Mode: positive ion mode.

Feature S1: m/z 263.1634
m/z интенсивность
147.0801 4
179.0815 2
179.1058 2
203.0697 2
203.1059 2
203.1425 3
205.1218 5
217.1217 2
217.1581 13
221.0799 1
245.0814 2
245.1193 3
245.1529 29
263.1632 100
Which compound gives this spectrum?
Composition C16H23O3+; not identified further. RT 5.4 min.
Fragment ions: 147.0801 C10H11O+ (loss of C6H12O2); 179.1058 C11H15O2+ (loss of C5H8O); 203.1059 C13H15O2+ (loss of C3H8O); 203.1425 C14H19O+ (loss of C2H4O2); 205.1218 C13H17O2+ (loss of C3H6O); 217.1217 C14H17O2+ (loss of C2H6O); 217.1581 C15H21O+ (loss of CH2O2); 245.1529 C16H21O2+ (loss of H2O); 263.1632 C16H23O3+ (precursor)

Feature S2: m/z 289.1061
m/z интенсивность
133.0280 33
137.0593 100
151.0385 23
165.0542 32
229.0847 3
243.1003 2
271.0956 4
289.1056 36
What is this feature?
Composition C16H17O5+; not identified further. RT 5.5 min.
Fragment ions: 133.0280 C8H5O2+ (loss of C8H12O3); 137.0593 C8H9O2+ (loss of C8H8O3); 151.0385 C8H7O3+ (loss of C8H10O2); 165.0542 C9H9O3+ (loss of C7H8O2); 271.0956 C16H15O4+ (loss of H2O); 289.1056 C16H17O5+ (precursor)

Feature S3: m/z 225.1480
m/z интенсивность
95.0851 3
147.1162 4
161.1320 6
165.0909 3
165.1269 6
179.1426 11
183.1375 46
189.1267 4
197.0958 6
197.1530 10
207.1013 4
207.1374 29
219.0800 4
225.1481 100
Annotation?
Composition C13H21O3+; not identified further. RT 6.8 min.
Fragment ions: 95.0851 C7H11+ (loss of C6H10O3); 147.1162 C11H15+ (loss of C2H6O3); 161.1320 C12H17+ (loss of CH2O2 + H2O); 165.0909 C10H13O2+ (loss of C3H8O); 165.1269 C11H17O+ (loss of C2H4O2); 179.1426 C12H19O+ (loss of CH2O2); 183.1375 C11H19O2+ (loss of C2H2O); 189.1267 C13H17O+ (loss of 2 H2O); 197.1530 C12H21O2+ (loss of CO); 207.1374 C13H19O2+ (loss of H2O); 225.1481 C13H21O3+ (precursor)

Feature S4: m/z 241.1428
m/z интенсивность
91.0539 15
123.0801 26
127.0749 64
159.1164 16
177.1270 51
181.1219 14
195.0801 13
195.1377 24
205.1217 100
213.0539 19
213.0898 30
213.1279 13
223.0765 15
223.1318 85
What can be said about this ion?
C13H21O4+; most likely C13H20O4 as [M+H]+. No structure assigned. RT 5.4 min.
Fragment ions: 91.0539 C7H7+ (loss of C6H14O4); 123.0801 C8H11O+ (loss of C5H10O3); 127.0749 C7H11O2+ (loss of C6H10O2); 159.1164 C12H15+ (loss of CH6O4); 177.1270 C12H17O+ (loss of CH2O2 + H2O); 181.1219 C11H17O2+ (loss of C2H4O2); 195.1377 C12H19O2+ (loss of CH2O2); 205.1217 C13H17O2+ (loss of 2 H2O); 223.1318 C13H19O3+ (loss of H2O)

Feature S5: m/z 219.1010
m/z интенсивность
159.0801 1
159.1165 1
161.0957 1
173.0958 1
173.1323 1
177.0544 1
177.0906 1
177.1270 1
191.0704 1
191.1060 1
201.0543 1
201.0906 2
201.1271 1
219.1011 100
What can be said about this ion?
Composition C13H15O3+; not identified further. RT 5.3 min.
Fragment ions: 159.0801 C11H11O+ (loss of C2H4O2); 161.0957 C11H13O+ (loss of C2H2O2); 173.0958 C12H13O+ (loss of CH2O2); 177.0544 C10H9O3+ (loss of C3H6); 177.0906 C11H13O2+ (loss of C2H2O); 191.0704 C11H11O3+ (loss of C2H4); 191.1060 C12H15O2+ (loss of CO); 201.0906 C13H13O2+ (loss of H2O); 219.1011 C13H15O3+ (precursor)

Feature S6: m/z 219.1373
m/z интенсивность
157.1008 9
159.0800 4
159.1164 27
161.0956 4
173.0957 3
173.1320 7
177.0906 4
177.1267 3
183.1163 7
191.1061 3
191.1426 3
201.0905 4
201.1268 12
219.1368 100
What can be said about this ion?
Composition C14H19O2+; not identified further. RT 6.1 min.
Fragment ions: 157.1008 C12H13+ (loss of C2H6O2); 159.0800 C11H11O+ (loss of C3H8O); 159.1164 C12H15+ (loss of C2H4O2); 161.0956 C11H13O+ (loss of C3H6O); 173.0957 C12H13O+ (loss of C2H6O); 173.1320 C13H17+ (loss of CH2O2); 177.0906 C11H13O2+ (loss of C3H6); 177.1267 C12H17O+ (loss of C2H2O); 183.1163 C14H15+ (loss of 2 H2O); 191.1061 C12H15O2+ (loss of C2H4); 191.1426 C13H19O+ (loss of CO); 201.1268 C14H17O+ (loss of H2O); 219.1368 C14H19O2+ (precursor)

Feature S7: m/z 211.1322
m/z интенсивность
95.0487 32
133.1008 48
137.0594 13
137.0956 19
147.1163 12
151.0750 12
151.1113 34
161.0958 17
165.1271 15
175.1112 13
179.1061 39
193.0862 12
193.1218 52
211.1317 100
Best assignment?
Composition C12H19O3+; not identified further. RT 4.9 min.
Fragment ions: 95.0487 C6H7O+ (loss of C6H12O2); 133.1008 C10H13+ (loss of C2H6O3); 137.0594 C8H9O2+ (loss of C4H10O); 137.0956 C9H13O+ (loss of C3H6O2); 147.1163 C11H15+ (loss of CH2O2 + H2O); 151.0750 C9H11O2+ (loss of C3H8O); 151.1113 C10H15O+ (loss of C2H4O2); 161.0958 C11H13O+ (loss of CH6O2); 165.1271 C11H17O+ (loss of CH2O2); 175.1112 C12H15O+ (loss of 2 H2O); 179.1061 C11H15O2+ (loss of CH4O); 193.1218 C12H17O2+ (loss of H2O); 211.1317 C12H19O3+ (precursor)

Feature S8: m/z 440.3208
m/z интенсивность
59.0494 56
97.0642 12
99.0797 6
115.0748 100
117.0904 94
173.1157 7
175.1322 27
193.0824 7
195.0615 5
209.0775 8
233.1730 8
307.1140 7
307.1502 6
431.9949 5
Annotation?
C21H46NO8+; most likely C21H42O8 as [M+NH4]+. No structure assigned. RT 6.7 min.
Structure candidates for C21H42O8 [M+NH4]+, most likely first: 10% CC(O)COC(C)COC(C)COC(C)COC(C)COC(C)COCC1CO1 (in silico); 3% CC(=O)COC(C)COC(C)COC(C)COC(C)COC(C)COC(C)CO (in silico); 87% not listed
Fragment ions: 59.0494 C3H7O+; 97.0642 C6H9O+; 99.0797 C6H11O+; 115.0748 C6H11O2+; 117.0904 C6H13O2+; 173.1157 C9H17O3+; 175.1322 C9H19O3+; 233.1730 C12H25O4+

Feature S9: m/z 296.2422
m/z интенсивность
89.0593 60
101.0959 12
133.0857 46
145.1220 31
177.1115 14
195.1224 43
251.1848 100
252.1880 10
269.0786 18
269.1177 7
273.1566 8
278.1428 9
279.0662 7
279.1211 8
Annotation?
C14H34NO5+; most likely C14H30O5 as [M+NH4]+. No structure assigned. RT 5.1 min.
Structure candidates for C14H30O5 [M+NH4]+, most likely first: 36% 1-[2-[2-[2-(2-ethoxyethoxy)ethoxy]ethoxy]ethoxy]butane, CCCCOCCOCCOCCOCCOCC; 64% not listed
Fragment ions: 89.0593 C4H9O2+; 101.0959 C6H13O+ (loss of C8H21NO4); 133.0857 C6H13O3+ (loss of C8H21NO2); 145.1220 C8H17O2+ (loss of C6H17NO3); 195.1224 C8H19O5+ (loss of C6H15N); 251.1848 C12H27O5+ (loss of C2H7N)

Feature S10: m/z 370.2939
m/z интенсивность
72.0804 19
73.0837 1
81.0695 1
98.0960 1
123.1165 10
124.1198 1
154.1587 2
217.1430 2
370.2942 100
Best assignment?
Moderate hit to Methyl 1,2,2,6,6-pentamethyl-4-piperidinyl sebacate, COC(=O)CCCCCCCCC(=O)OC1CC(C)(C)N(C)C(C)(C)C1; C21H39NO4 as [M+H]+. The formula is firmer than the structure. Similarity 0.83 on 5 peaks. RT 6.5 min.
Fragment ions: 72.0804 C4H10N+; 81.0695 C6H9+; 98.0960 C6H12N+; 123.1165 C9H15+; 154.1587 C10H20N+; 370.2942 C21H40NO4+ (precursor)

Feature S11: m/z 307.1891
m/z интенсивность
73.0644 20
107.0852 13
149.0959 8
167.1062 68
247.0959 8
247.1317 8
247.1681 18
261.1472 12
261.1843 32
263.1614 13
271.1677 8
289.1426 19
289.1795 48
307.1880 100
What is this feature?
Composition C18H27O4+; not identified further. RT 5.4 min.
Fragment ions: 73.0644 C4H9O+; 107.0852 C8H11+; 149.0959 C10H13O+ (loss of C8H14O3); 167.1062 C10H15O2+ (loss of C8H12O2); 247.1317 C15H19O3+ (loss of C3H8O); 247.1681 C16H23O2+ (loss of C2H4O2); 261.1472 C16H21O3+ (loss of C2H6O); 261.1843 C17H25O2+ (loss of CH2O2); 271.1677 C18H23O2+ (loss of 2 H2O); 289.1795 C18H25O3+ (loss of H2O); 307.1880 C18H27O4+ (precursor)

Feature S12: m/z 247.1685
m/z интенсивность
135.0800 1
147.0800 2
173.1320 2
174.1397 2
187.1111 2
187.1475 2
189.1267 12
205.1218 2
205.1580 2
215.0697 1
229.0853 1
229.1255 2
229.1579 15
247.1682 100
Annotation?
Composition C16H23O2+; not identified further. RT 6.2 min.
Fragment ions: 135.0800 C9H11O+ (loss of C7H12O); 147.0800 C10H11O+ (loss of C6H12O); 173.1320 C13H17+ (loss of C3H6O2); 174.1397 C13H18+•; 187.1111 C13H15O+ (loss of C3H8O); 187.1475 C14H19+ (loss of C2H4O2); 189.1267 C13H17O+ (loss of C3H6O); 205.1218 C13H17O2+ (loss of C3H6); 205.1580 C14H21O+ (loss of C2H2O); 229.1579 C16H21O+ (loss of H2O); 247.1682 C16H23O2+ (precursor)

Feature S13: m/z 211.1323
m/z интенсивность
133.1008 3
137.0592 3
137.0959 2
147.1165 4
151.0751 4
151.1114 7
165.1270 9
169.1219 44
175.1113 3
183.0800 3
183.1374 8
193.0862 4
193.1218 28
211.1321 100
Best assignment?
Composition C12H19O3+; not identified further. RT 5.8 min.
Fragment ions: 133.1008 C10H13+ (loss of C2H6O3); 137.0592 C8H9O2+ (loss of C4H10O); 137.0959 C9H13O+ (loss of C3H6O2); 147.1165 C11H15+ (loss of CH2O2 + H2O); 151.0751 C9H11O2+ (loss of C3H8O); 151.1114 C10H15O+ (loss of C2H4O2); 165.1270 C11H17O+ (loss of CH2O2); 169.1219 C10H17O2+ (loss of C2H2O); 175.1113 C12H15O+ (loss of 2 H2O); 183.1374 C11H19O2+ (loss of CO); 193.1218 C12H17O2+ (loss of H2O); 211.1321 C12H19O3+ (precursor)

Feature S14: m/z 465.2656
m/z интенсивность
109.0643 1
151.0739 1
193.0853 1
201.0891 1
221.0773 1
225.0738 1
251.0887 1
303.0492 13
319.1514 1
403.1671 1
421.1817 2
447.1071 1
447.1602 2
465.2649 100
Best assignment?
No annotation. RT 4.7 min.

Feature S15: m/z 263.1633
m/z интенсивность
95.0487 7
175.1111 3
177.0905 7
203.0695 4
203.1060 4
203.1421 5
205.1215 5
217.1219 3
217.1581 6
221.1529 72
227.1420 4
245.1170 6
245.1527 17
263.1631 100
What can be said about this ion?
Composition C16H23O3+; not identified further. RT 6.0 min.
Fragment ions: 95.0487 C6H7O+ (loss of C10H16O2); 175.1111 C12H15O+ (loss of C4H8O2); 177.0905 C11H13O2+ (loss of C5H10O); 203.1060 C13H15O2+ (loss of C3H8O); 203.1421 C14H19O+ (loss of C2H4O2); 205.1215 C13H17O2+ (loss of C3H6O); 217.1219 C14H17O2+ (loss of C2H6O); 217.1581 C15H21O+ (loss of CH2O2); 221.1529 C14H21O2+ (loss of C2H2O); 227.1420 C16H19O+ (loss of 2 H2O); 245.1527 C16H21O2+ (loss of H2O); 263.1631 C16H23O3+ (precursor)

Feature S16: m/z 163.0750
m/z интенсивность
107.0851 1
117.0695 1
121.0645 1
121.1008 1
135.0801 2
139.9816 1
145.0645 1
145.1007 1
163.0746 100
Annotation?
Composition C10H11O2+; not identified further. RT 4.6 min.
Fragment ions: 107.0851 C8H11+ (loss of C2O2); 117.0695 C9H9+ (loss of CH2O2); 121.0645 C8H9O+ (loss of C2H2O); 135.0801 C9H11O+ (loss of CO); 145.0645 C10H9O+ (loss of H2O); 163.0746 C10H11O2+ (precursor)

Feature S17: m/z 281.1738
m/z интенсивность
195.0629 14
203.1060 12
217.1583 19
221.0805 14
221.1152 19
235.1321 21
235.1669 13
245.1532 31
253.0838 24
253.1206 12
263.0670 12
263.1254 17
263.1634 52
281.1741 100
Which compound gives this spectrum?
Composition C16H25O4+; not identified further. RT 6.0 min.
Fragment ions: 203.1060 C13H15O2+ (loss of C3H10O2); 217.1583 C15H21O+ (loss of CH2O2 + H2O); 235.1321 C14H19O3+ (loss of C2H6O); 245.1532 C16H21O2+ (loss of 2 H2O); 263.1634 C16H23O3+ (loss of H2O); 281.1741 C16H25O4+ (precursor)

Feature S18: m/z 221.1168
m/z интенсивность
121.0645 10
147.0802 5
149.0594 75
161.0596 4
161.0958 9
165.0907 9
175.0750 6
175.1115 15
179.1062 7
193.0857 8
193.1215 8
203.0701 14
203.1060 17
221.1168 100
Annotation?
Composition C13H17O3+; not identified further. RT 4.2 min.
Fragment ions: 121.0645 C8H9O+ (loss of C5H8O2); 147.0802 C10H11O+ (loss of C3H6O2); 149.0594 C9H9O2+ (loss of C4H8O); 161.0596 C10H9O2+ (loss of C3H8O); 161.0958 C11H13O+ (loss of C2H4O2); 165.0907 C10H13O2+ (loss of C3H4O); 175.0750 C11H11O2+ (loss of C2H6O); 175.1115 C12H15O+ (loss of CH2O2); 179.1062 C11H15O2+ (loss of C2H2O); 193.0857 C11H13O3+ (loss of C2H4); 193.1215 C12H17O2+ (loss of CO); 203.1060 C13H15O2+ (loss of H2O); 221.1168 C13H17O3+ (precursor)

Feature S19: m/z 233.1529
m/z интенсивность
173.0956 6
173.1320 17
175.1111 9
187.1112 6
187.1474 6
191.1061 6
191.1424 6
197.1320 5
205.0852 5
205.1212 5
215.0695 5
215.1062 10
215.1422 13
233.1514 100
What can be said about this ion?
Composition C15H21O2+; not identified further. RT 6.2 min.
Fragment ions: 173.0956 C12H13O+ (loss of C3H8O); 173.1320 C13H17+ (loss of C2H4O2); 175.1111 C12H15O+ (loss of C3H6O); 187.1112 C13H15O+ (loss of C2H6O); 187.1474 C14H19+ (loss of CH2O2); 191.1061 C12H15O2+ (loss of C3H6); 191.1424 C13H19O+ (loss of C2H2O); 197.1320 C15H17+ (loss of 2 H2O); 205.1212 C13H17O2+ (loss of C2H4); 215.1422 C15H19O+ (loss of H2O); 233.1514 C15H21O2+ (precursor)

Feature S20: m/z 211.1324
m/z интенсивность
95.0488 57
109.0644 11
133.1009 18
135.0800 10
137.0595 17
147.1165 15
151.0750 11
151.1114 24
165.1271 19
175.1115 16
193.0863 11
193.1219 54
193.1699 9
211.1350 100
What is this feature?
No confident match or formula. RT 5.0 min.

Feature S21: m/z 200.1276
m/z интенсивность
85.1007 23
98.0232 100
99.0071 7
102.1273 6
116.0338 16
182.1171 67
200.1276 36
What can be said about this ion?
C10H18NO3+; most likely C10H17NO3 as [M+H]+. No structure assigned. RT 6.4 min.
Structure candidates for C10H17NO3 [M+H]+, most likely first: 13% 4-(hexylamino)-4-oxobut-2-enoic acid, CCCCCCNC(=O)C=CC(=O)O; 3% 4-(2-ethylbutylamino)-4-oxobut-2-enoic acid, CCC(CC)CNC(=O)C=CC(=O)O; 84% not listed
Fragment ions: 85.1007 C6H13+ (loss of C4H5NO3); 98.0232 C4H4NO2+ (loss of C6H14O); 99.0071 C4H3O3+ (loss of C6H15N); 102.1273 C6H16N+ (loss of C4H2O3); 116.0338 C4H6NO3+ (loss of C6H12); 182.1171 C10H16NO2+ (loss of H2O); 200.1276 C10H18NO3+ (precursor)

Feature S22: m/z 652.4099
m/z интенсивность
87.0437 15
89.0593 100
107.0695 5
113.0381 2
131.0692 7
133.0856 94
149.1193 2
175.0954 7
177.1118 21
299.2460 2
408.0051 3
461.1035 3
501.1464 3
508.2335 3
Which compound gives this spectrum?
[M+NH4]+ of C28H58O15. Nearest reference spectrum HO-PEG14-OH, OCCOCCOCCOCCOCCOCCOCCOCCOCCOCCOCCOCCOCCOCCO; the fit is partial, so an isomer is as likely. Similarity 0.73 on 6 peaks. RT 4.3 min.
Fragment ions: 87.0437 C4H7O2+; 89.0593 C4H9O2+; 131.0692 C6H11O3+; 133.0856 C6H13O3+; 175.0954 C8H15O4+; 177.1118 C8H17O4+

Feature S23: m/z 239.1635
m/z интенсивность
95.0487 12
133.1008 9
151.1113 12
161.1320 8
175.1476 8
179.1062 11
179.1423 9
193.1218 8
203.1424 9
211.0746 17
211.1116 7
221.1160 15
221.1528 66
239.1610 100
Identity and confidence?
C14H23O3+; most likely C14H22O3 as [M+H]+. No structure assigned. RT 6.5 min.
Fragment ions: 95.0487 C6H7O+ (loss of C8H16O2); 133.1008 C10H13+ (loss of C4H10O3); 151.1113 C10H15O+ (loss of C4H8O2); 161.1320 C12H17+ (loss of C2H6O3); 175.1476 C13H19+ (loss of CH2O2 + H2O); 179.1062 C11H15O2+ (loss of C3H8O); 179.1423 C12H19O+ (loss of C2H4O2); 193.1218 C12H17O2+ (loss of C2H6O); 203.1424 C14H19O+ (loss of 2 H2O); 221.1528 C14H21O2+ (loss of H2O); 239.1610 C14H23O3+ (precursor)

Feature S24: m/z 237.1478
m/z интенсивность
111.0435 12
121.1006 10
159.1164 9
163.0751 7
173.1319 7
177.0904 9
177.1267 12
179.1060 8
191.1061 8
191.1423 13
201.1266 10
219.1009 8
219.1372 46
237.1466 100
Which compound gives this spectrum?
Composition C14H21O3+; not identified further. RT 6.1 min.
Fragment ions: 111.0435 C6H7O2+ (loss of C8H14O); 121.1006 C9H13+ (loss of C5H8O3); 159.1164 C12H15+ (loss of C2H6O3); 163.0751 C10H11O2+ (loss of C4H10O); 173.1319 C13H17+ (loss of CH2O2 + H2O); 177.0904 C11H13O2+ (loss of C3H8O); 177.1267 C12H17O+ (loss of C2H4O2); 179.1060 C11H15O2+ (loss of C3H6O); 191.1061 C12H15O2+ (loss of C2H6O); 191.1423 C13H19O+ (loss of CH2O2); 201.1266 C14H17O+ (loss of 2 H2O); 219.1372 C14H19O2+ (loss of H2O); 237.1466 C14H21O3+ (precursor)

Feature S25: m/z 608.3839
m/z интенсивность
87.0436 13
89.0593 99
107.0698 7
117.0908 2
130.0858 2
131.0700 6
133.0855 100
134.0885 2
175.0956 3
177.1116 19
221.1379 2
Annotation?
Level 3: C26H54O14 | [M+NH4]+ | HO-PEG13-OH or isomer | OCCOCCOCCOCCOCCOCCOCCOCCOCCOCCOCCOCCOCCO. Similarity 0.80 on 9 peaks. RT 4.1 min.
Fragment ions: 87.0436 C4H7O2+; 89.0593 C4H9O2+; 117.0908 C6H13O2+; 133.0855 C6H13O3+; 177.1116 C8H17O4+; 221.1379 C10H21O5+

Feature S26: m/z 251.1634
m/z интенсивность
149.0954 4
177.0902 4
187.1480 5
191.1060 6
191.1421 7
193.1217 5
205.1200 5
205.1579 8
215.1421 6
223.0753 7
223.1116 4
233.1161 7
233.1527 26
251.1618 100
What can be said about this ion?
Composition C15H23O3+; not identified further. RT 6.6 min.
Fragment ions: 149.0954 C10H13O+ (loss of C5H10O2); 177.0902 C11H13O2+ (loss of C4H10O); 187.1480 C14H19+ (loss of CH2O2 + H2O); 191.1060 C12H15O2+ (loss of C3H8O); 191.1421 C13H19O+ (loss of C2H4O2); 193.1217 C12H17O2+ (loss of C3H6O); 205.1579 C14H21O+ (loss of CH2O2); 215.1421 C15H19O+ (loss of 2 H2O); 233.1527 C15H21O2+ (loss of H2O); 251.1618 C15H23O3+ (precursor)

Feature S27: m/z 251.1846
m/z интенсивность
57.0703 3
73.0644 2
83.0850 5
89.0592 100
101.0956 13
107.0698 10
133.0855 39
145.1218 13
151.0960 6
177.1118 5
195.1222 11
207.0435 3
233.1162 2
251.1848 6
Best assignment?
[M+H]+, C12H26O5, CCCCOCCOCCOCCOCCO, Tetraethyleneglycol monobutyl ether [level 2]. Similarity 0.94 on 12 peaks. RT 5.1 min.
Fragment ions: 57.0703 C4H9+ (*CCCC); 73.0644 C4H9O+ (*OCCCC); 83.0850 C6H11+ (loss of C6H16O5); 89.0592 C4H9O2+ (*CCOCCO); 101.0956 C6H13O+ (*CCOCCCC); 107.0698 C4H11O3+ (*OCCOCCO); 133.0855 C6H13O3+ (*CCOCCOCCO); 145.1218 C8H17O2+ (*CCOCCOCCCC); 151.0960 C6H15O4+ (*OCCOCCOCCO); 177.1118 C8H17O4+ (*CCOCCOCCOCCO); 195.1222 C8H19O5+ (*OCCOCCOCCOCCO); 251.1848 C12H27O5+ (precursor)

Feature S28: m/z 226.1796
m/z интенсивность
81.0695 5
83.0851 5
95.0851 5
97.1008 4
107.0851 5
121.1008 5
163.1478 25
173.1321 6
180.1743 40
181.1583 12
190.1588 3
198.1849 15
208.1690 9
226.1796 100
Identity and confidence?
Composition C13H24NO2+; not identified further. RT 6.4 min.
Fragment ions: 81.0695 C6H9+ (loss of C7H15NO2); 83.0851 C6H11+ (loss of C7H13NO2); 95.0851 C7H11+ (loss of C6H13NO2); 97.1008 C7H13+ (loss of C6H11NO2); 107.0851 C8H11+ (loss of C5H13NO2); 121.1008 C9H13+ (loss of C4H11NO2); 163.1478 C12H19+ (loss of CH5NO2); 173.1321 C13H17+ (loss of 2 H2O + NH3); 180.1743 C12H22N+ (loss of CH2O2); 181.1583 C12H21O+ (loss of CH3NO); 190.1588 C13H20N+ (loss of 2 H2O); 198.1849 C12H24NO+ (loss of CO); 208.1690 C13H22NO+ (loss of H2O); 226.1796 C13H24NO2+ (precursor)

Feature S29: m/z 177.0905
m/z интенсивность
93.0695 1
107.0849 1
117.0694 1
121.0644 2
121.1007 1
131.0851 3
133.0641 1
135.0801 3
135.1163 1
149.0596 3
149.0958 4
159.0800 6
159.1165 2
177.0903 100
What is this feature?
Composition C11H13O2+; not identified further. RT 5.5 min.
Fragment ions: 93.0695 C7H9+ (loss of C4H4O2); 107.0849 C8H11+ (loss of C3H2O2); 117.0694 C9H9+ (loss of C2H4O2); 121.0644 C8H9O+ (loss of C3H4O); 121.1007 C9H13+ (loss of C2O2); 131.0851 C10H11+ (loss of CH2O2); 133.0641 C9H9O+ (loss of C2H4O); 135.0801 C9H11O+ (loss of C2H2O); 149.0596 C9H9O2+ (loss of C2H4); 149.0958 C10H13O+ (loss of CO); 159.0800 C11H11O+ (loss of H2O); 177.0903 C11H13O2+ (precursor)

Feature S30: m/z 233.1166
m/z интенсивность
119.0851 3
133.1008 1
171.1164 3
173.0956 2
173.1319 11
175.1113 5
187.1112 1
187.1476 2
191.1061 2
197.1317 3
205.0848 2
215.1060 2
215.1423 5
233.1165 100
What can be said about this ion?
Composition C14H17O3+; not identified further. RT 6.2 min.
Fragment ions: 119.0851 C9H11+ (loss of C5H6O3); 133.1008 C10H13+ (loss of C4H4O3); 171.1164 C13H15+ (loss of CH2O3); 173.0956 C12H13O+ (loss of C2H4O2); 175.1113 C12H15O+ (loss of C2H2O2); 187.1112 C13H15O+ (loss of CH2O2); 191.1061 C12H15O2+ (loss of C2H2O); 205.0848 C12H13O3+ (loss of C2H4); 215.1060 C14H15O2+ (loss of H2O); 233.1165 C14H17O3+ (precursor)

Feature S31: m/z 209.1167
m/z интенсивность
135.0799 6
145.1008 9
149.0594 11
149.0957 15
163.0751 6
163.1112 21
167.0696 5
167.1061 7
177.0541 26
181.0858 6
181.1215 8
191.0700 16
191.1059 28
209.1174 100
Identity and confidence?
Composition C12H17O3+; not identified further. RT 4.6 min.
Fragment ions: 135.0799 C9H11O+ (loss of C3H6O2); 145.1008 C11H13+ (loss of CH2O2 + H2O); 149.0594 C9H9O2+ (loss of C3H8O); 149.0957 C10H13O+ (loss of C2H4O2); 163.0751 C10H11O2+ (loss of C2H6O); 163.1112 C11H15O+ (loss of CH2O2); 167.0696 C9H11O3+ (loss of C3H6); 167.1061 C10H15O2+ (loss of C2H2O); 181.0858 C10H13O3+ (loss of C2H4); 181.1215 C11H17O2+ (loss of CO); 191.1059 C12H15O2+ (loss of H2O); 209.1174 C12H17O3+ (precursor)

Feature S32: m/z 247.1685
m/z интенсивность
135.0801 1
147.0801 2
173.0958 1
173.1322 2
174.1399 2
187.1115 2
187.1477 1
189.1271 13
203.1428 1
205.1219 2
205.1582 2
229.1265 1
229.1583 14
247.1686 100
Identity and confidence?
Composition C16H23O2+; not identified further. RT 5.7 min.
Fragment ions: 135.0801 C9H11O+ (loss of C7H12O); 147.0801 C10H11O+ (loss of C6H12O); 173.0958 C12H13O+ (loss of C4H10O); 173.1322 C13H17+ (loss of C3H6O2); 174.1399 C13H18+•; 187.1115 C13H15O+ (loss of C3H8O); 187.1477 C14H19+ (loss of C2H4O2); 189.1271 C13H17O+ (loss of C3H6O); 203.1428 C14H19O+ (loss of C2H4O); 205.1219 C13H17O2+ (loss of C3H6); 205.1582 C14H21O+ (loss of C2H2O); 229.1583 C16H21O+ (loss of H2O); 247.1686 C16H23O2+ (precursor)

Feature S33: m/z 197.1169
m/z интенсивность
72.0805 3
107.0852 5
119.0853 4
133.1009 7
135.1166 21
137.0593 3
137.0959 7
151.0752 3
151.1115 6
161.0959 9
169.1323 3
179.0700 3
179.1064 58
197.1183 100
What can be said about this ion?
Unassigned. RT 4.3 min.

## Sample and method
Source given for the study: environmental samples
Mass spectrometer: LTQ Orbitrap Elite
Material: sea spray aerosol on filter
Data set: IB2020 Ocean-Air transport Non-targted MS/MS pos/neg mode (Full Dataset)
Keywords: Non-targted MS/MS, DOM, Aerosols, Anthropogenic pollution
